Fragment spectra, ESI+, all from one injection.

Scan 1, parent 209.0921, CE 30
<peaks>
109.0764 : 100 C6H9N2+
81.0338 : 99 C5H5O+
101.0601 : 89 C5H9O2+
209.0926 : 84 C10H13N2O3+ (precursor)
55.0544 : 41 C4H7+
114.0918 : 19
163.0875 : 17 C9H11N2O+
87.0444 : 16 C4H7O2+
86.0967 : 15
191.0821 : 15 C10H11N2O2+
84.0811 : 13 C5H10N+
83.0494 : 13 C5H7O+
70.0654 : 12 C4H8N+
163.0329 : 12
</peaks>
Likely formula C10H12N2O3 ([M+H]+, ion C10H13N2O3+).

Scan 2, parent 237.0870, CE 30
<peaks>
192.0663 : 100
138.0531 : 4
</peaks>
No confident match or formula.

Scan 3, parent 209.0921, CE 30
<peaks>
109.0764 : 100 C6H9N2+
81.0338 : 86 C5H5O+
101.0601 : 83 C5H9O2+
209.0926 : 82 C10H13N2O3+ (precursor)
55.0544 : 36 C4H7+
87.0443 : 20 C4H7O2+
191.0821 : 18 C10H11N2O2+
114.0918 : 17
83.0495 : 15 C5H7O+
163.0327 : 14
163.0871 : 14 C9H11N2O+
86.0967 : 14
123.0922 : 13 C7H11N2+
181.0977 : 13 C9H13N2O2+
</peaks>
Likely formula C10H12N2O3 ([M+H]+, ion C10H13N2O3+).

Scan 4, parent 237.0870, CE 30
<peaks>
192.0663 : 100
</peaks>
Unassigned.

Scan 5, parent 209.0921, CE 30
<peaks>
109.0764 : 100 C6H9N2+
81.0338 : 90 C5H5O+
101.0601 : 88 C5H9O2+
209.0927 : 82 C10H13N2O3+ (precursor)
55.0544 : 39 C4H7+
114.0918 : 19
87.0444 : 19 C4H7O2+
191.0822 : 18 C10H11N2O2+
163.0329 : 15
86.0967 : 15
70.0654 : 13 C4H8N+
83.0495 : 13 C5H7O+
123.0922 : 12 C7H11N2+
181.0977 : 12 C9H13N2O2+
</peaks>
Likely formula C10H12N2O3 ([M+H]+, ion C10H13N2O3+).

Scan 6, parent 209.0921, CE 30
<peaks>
209.0932 : 100 C10H13N2O3+ (precursor)
123.0922 : 42 C7H11N2+
137.1079 : 42 C8H13N2+
149.0603 : 40 C9H9O2+
121.0653 : 36 C8H9O+
110.0717 : 34
181.0981 : 33 C9H13N2O2+
70.0654 : 33 C4H8N+
191.0823 : 30 C10H11N2O2+
164.1188 : 26
163.0762 : 25
191.0711 : 22
84.0811 : 16 C5H10N+
87.0444 : 16 C4H7O2+
</peaks>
Likely formula C10H12N2O3 ([M+H]+, ion C10H13N2O3+).

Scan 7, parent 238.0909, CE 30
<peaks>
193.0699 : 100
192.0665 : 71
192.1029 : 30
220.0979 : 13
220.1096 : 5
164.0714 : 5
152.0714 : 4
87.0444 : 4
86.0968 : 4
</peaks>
Unknown.

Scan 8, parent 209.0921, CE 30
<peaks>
81.0338 : 100 C5H5O+
109.0765 : 94 C6H9N2+
101.0601 : 89 C5H9O2+
209.0927 : 85 C10H13N2O3+ (precursor)
55.0545 : 35 C4H7+
86.0968 : 18
191.0821 : 16 C10H11N2O2+
114.0918 : 16
163.0871 : 16 C9H11N2O+
87.0444 : 14 C4H7O2+
123.0923 : 12 C7H11N2+
192.1139 : 12
181.0981 : 12 C9H13N2O2+
70.0654 : 11 C4H8N+
</peaks>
Likely formula C10H12N2O3 ([M+H]+, ion C10H13N2O3+).

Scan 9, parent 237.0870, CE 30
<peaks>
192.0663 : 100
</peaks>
Unknown.

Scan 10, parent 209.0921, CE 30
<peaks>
109.0764 : 100 C6H9N2+
209.0926 : 93 C10H13N2O3+ (precursor)
101.0601 : 87 C5H9O2+
81.0338 : 81 C5H5O+
55.0544 : 39 C4H7+
87.0444 : 23 C4H7O2+
114.0917 : 22
191.0820 : 20 C10H11N2O2+
123.0921 : 18 C7H11N2+
84.0810 : 17 C5H10N+
163.0326 : 16
181.0978 : 15 C9H13N2O2+
70.0654 : 14 C4H8N+
86.0967 : 14
</peaks>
Likely formula C10H12N2O3 ([M+H]+, ion C10H13N2O3+).

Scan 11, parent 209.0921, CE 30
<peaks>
209.0929 : 100 C10H13N2O3+ (precursor)
181.0980 : 25 C9H13N2O2+
70.0654 : 20 C4H8N+
84.0811 : 19 C5H10N+
191.0824 : 18 C10H11N2O2+
86.0967 : 14
163.0873 : 14 C9H11N2O+
110.0716 : 14
100.0761 : 12 C5H10NO+
87.0443 : 10 C4H7O2+
145.0767 : 10 C9H9N2+
191.1189 : 10
123.0921 : 10 C7H11N2+
72.0810 : 9 C4H10N+
</peaks>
Likely formula C10H12N2O3 ([M+H]+, ion C10H13N2O3+).

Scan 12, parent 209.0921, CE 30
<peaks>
109.0764 : 100 C6H9N2+
209.0927 : 91 C10H13N2O3+ (precursor)
101.0601 : 84 C5H9O2+
81.0338 : 69 C5H5O+
55.0544 : 34 C4H7+
87.0444 : 27 C4H7O2+
114.0918 : 26
123.0921 : 21 C7H11N2+
84.0811 : 19 C5H10N+
191.0821 : 18 C10H11N2O2+
137.1079 : 17 C8H13N2+
163.0328 : 17
181.0980 : 15 C9H13N2O2+
70.0654 : 14 C4H8N+
</peaks>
Likely formula C10H12N2O3 ([M+H]+, ion C10H13N2O3+).

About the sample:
Acquired on: Thermo Orbitrap Exploris 480
Material: feces
Clinical group: ME/CFS patient
Extract: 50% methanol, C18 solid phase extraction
Sample: condition: MECFS; sample source: Fecal sample; chromatography: Reversed phase; CORTECS UPLC T3 (50 x 2.1mm, 1.6um)
Project: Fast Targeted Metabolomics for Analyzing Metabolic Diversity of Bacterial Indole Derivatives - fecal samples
